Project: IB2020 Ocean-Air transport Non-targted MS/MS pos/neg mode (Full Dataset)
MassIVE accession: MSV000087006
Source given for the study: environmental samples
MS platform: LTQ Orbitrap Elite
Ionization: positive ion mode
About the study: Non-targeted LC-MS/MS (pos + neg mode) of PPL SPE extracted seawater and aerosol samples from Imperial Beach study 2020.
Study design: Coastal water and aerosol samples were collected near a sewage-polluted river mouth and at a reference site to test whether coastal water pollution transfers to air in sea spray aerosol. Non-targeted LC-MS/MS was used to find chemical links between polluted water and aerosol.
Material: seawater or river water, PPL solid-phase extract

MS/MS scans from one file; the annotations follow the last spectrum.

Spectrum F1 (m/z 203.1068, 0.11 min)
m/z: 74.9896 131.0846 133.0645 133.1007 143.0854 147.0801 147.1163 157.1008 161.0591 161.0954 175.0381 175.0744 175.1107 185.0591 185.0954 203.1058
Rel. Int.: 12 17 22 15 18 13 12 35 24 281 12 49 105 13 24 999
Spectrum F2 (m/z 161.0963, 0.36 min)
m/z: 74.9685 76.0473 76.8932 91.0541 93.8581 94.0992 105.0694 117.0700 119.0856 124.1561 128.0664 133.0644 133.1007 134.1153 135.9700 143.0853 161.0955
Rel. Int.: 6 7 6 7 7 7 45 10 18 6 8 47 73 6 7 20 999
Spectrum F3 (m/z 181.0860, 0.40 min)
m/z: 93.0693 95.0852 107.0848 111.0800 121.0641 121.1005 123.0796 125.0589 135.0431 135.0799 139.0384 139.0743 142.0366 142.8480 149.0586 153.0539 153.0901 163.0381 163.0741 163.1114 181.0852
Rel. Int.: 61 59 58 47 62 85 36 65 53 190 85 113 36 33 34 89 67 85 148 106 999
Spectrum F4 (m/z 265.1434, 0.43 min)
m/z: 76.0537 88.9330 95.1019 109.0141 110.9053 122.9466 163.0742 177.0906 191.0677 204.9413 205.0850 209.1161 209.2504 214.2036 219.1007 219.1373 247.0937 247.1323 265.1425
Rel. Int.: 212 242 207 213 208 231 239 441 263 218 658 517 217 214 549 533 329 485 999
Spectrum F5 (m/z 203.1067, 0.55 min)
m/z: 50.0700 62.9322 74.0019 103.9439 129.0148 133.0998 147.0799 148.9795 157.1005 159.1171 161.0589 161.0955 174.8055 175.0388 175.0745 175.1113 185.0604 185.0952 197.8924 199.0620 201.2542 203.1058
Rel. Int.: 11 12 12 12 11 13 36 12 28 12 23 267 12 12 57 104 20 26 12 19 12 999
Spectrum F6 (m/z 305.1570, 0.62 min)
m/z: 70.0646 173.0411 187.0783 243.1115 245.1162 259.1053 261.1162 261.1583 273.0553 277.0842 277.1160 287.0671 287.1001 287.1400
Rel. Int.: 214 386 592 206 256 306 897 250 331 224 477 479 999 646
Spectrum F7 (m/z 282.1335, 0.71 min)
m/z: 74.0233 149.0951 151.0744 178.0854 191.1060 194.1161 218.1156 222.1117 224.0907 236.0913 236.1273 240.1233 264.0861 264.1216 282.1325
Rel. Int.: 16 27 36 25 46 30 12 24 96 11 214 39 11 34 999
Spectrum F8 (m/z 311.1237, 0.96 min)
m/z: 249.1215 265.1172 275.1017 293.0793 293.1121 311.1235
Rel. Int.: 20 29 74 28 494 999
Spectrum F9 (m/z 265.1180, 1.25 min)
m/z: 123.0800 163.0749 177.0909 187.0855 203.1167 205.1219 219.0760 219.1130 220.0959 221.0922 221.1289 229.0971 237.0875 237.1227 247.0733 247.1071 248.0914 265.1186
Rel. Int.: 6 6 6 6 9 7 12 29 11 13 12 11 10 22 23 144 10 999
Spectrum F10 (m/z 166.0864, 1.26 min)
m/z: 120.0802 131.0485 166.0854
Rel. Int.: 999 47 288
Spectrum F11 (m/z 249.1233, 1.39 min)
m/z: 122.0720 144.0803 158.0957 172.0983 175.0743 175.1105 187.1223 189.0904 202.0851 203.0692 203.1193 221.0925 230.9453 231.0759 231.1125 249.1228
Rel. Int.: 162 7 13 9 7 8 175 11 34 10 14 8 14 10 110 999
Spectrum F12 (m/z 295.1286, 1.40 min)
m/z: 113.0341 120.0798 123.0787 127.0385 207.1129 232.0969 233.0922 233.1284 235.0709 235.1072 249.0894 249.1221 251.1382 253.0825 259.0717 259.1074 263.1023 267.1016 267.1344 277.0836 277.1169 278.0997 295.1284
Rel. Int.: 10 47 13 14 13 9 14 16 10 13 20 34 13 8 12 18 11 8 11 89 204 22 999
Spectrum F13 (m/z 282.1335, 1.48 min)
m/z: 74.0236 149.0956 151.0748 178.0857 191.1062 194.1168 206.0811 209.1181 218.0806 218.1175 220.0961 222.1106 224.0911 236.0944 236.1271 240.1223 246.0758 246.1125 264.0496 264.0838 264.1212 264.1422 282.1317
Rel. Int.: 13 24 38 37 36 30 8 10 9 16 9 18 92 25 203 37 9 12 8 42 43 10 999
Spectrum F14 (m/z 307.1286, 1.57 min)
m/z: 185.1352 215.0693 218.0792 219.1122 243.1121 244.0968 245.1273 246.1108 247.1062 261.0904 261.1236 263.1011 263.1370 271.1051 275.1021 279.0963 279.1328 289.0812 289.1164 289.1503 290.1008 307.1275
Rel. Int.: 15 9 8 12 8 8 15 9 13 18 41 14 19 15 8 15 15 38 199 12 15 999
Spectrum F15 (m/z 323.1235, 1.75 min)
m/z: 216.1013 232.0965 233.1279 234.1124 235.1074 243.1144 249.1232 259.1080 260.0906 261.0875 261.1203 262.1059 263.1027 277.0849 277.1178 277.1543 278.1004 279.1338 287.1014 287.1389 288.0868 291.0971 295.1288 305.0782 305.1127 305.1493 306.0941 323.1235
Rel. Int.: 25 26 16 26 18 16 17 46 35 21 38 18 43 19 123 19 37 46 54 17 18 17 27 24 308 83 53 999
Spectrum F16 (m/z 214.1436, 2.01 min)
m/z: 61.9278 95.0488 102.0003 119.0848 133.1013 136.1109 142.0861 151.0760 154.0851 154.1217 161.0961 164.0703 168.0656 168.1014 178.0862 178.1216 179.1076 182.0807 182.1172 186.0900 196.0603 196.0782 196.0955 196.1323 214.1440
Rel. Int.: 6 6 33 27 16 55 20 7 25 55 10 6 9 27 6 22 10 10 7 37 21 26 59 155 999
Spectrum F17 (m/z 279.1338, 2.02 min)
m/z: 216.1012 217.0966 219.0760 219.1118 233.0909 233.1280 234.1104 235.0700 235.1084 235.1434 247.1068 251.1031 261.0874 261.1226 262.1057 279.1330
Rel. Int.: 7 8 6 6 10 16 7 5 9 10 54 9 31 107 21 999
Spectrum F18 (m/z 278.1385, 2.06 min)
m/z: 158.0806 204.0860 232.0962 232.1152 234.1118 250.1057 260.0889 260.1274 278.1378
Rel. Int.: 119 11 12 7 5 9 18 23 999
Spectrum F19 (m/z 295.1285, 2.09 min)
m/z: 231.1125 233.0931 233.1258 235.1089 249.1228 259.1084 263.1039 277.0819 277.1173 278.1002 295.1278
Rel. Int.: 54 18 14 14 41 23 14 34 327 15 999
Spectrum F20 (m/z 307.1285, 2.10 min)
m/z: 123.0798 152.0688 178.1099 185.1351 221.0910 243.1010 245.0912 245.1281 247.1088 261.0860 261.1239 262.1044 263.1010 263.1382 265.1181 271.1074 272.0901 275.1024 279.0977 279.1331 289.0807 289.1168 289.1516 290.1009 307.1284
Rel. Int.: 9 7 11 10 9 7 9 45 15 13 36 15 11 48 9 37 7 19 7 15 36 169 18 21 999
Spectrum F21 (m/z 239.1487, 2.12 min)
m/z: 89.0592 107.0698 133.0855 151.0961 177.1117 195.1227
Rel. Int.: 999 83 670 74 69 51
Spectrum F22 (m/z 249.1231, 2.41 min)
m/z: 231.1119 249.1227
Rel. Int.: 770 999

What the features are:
F1 (203.1068): Composition C13H15O2+; not identified further.
F2 (161.0963): Composition C11H13O+; not identified further. Possibly formed in the source.
F3 (181.0860): C10H13O3+; most likely C10H12O3 as [M+H]+. No structure assigned.
F4 (265.1434): Composition C15H21O4+; not identified further.
F5 (203.1067): Fragment formulas: 175.1113 C12H15O+, 161.0955 C11H13O+. Composition C13H15O2+; not identified further. Confidence 1.00.
F6 (305.1570): No confident match or formula.
F7 (282.1335): Peaks explained: 236.1273 C13H18NO3+, 224.0907 C11H14NO4+. C14H20NO5+; most likely C14H19NO5 as [M+H]+. No structure assigned. Confidence 0.97.
F8 (311.1237): Fragment formulas: 293.1121 C14H17N2O5+, 275.1017 C14H15N2O4+, 265.1172 C13H17N2O4+, 249.1215 C13H17N2O3+. C14H19N2O6+; most likely C14H18N2O6 as [M+H]+. No structure assigned. Confidence 0.90.
Chance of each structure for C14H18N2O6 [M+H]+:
O=C(O)CCCNC1=CC(=O)C(NCCCC(=O)O)=CC1=O: 0.12
O=C(O)CCCCNC=CC1=CC(C(=O)O)=NC(C(=O)O)C1 (in silico): 0.06
none of these: 0.82
F9 (265.1180): Composition C13H17N2O4+; not identified further.
Chance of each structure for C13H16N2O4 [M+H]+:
Sanguinolentaquinone, O=C1C=C(NCCCO)c2c(CCO)c[nH]c2C1=O: 0.18
none of these: 0.82
F10 (166.0864): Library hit: Phenylalanine; C9H11NO2; [M+H]+; NC(Cc1ccccc1)C(=O)O.
F11 (249.1233): Assigned ions: 231.1125 C13H15N2O2+, 202.0851 C12H12NO2+, 187.1223 C12H15N2+. Composition C13H17N2O3+; not identified further. Confidence 1.00.
F12 (295.1286): Composition C14H19N2O5+; not identified further.
F13 (282.1335): C14H20NO5+; most likely C14H19NO5 as [M+H]+. No structure assigned.
F14 (307.1286): Composition C15H19N2O5+; not identified further.
F15 (323.1235): Composition C15H19N2O6+; not identified further.
F16 (214.1436): Assigned ions: 196.1323 C11H18NO2+, 154.1217 C9H16NO+. C11H20NO3+; most likely C11H19NO3 as [M+H]+. No structure assigned. Confidence 0.95.
F17 (279.1338): Composition C14H19N2O4+; not identified further.
F18 (278.1385): Peaks explained: 260.1274 C15H18NO3+, 250.1057 C13H16NO4+, 232.0962 C13H14NO3+, 158.0806 C7H12NO3+. C15H20NO4+; most likely C15H19NO4 as [M+H]+. No structure assigned. Confidence 0.70.
F19 (295.1285): Composition C14H19N2O5+; not identified further. Confidence 1.00.
F20 (307.1285): Composition C15H19N2O5+; not identified further.
F21 (239.1487): Composition C10H23O6+; not identified further. Possibly formed in the source.
F22 (249.1231): C13H17N2O3+; most likely C13H16N2O3 as [M+H]+. No structure assigned.
Chance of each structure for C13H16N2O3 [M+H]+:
COc1ccc(C(O)c2nccn2C)cc1OC: 0.07
2,2-diethyl-3-oxo-1,4-dihydroquinoxaline-5-carboxylic acid, CCC1(CC)Nc2cccc(C(=O)O)c2NC1=O: 0.04
COc1cccc(C(O)c2nccn2C)c1OC: 0.03
none of these: 0.86
